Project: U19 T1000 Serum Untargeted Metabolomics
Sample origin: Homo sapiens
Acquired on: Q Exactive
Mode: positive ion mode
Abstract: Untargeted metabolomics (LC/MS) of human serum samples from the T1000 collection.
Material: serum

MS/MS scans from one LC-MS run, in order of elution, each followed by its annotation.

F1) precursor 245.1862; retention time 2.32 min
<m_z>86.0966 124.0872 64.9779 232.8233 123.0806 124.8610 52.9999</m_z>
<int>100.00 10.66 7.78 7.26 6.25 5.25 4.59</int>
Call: Fragment formulas: 123.0806 C8H11O+, 86.0966 C5H12N+. Ion C12H25N2O3+, likely [M+H]+ of C12H24N2O3; structure open. Likely class: Carboxylic acids and derivatives.
Ranked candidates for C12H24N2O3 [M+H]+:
  35% Leucylleucine, CC(C)CC(N)C(=O)NC(CC(C)C)C(=O)O
  65% none of these

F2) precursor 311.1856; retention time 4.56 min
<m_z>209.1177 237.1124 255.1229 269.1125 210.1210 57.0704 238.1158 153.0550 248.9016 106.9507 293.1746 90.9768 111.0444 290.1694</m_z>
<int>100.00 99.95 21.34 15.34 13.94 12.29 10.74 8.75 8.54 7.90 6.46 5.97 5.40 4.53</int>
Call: Main product ions: 237.1124 C13H17O4+, 209.1177 C12H17O3+. Ion C17H27O5+, likely [M+H]+ of C17H26O5; structure open.

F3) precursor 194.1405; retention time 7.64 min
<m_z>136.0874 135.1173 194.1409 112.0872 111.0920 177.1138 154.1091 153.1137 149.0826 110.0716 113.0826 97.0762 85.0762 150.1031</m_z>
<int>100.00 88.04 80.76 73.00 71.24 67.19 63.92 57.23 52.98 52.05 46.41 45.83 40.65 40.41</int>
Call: Ion formula C9H16N5+; adduct and structure open. This ion alone may not settle the call.

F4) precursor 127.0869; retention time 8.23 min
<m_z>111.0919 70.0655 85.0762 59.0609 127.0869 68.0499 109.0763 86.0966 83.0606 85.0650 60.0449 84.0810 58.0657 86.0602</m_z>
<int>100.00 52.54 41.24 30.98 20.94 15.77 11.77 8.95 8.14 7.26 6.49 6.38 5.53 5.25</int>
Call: Fragments: 109.0763 C6H9N2+, 85.0762 C4H9N2+, 70.0655 C4H8N+, 68.0499 C4H6N+. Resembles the [M+H]+ spectrum of 4-Homoectoine (CC1=NC(C(=O)O)CCCN1, m/z 157.0972); the precursor differs by -CH2O. That gives C6H10N2O ([M+H]+). The link is tentative.
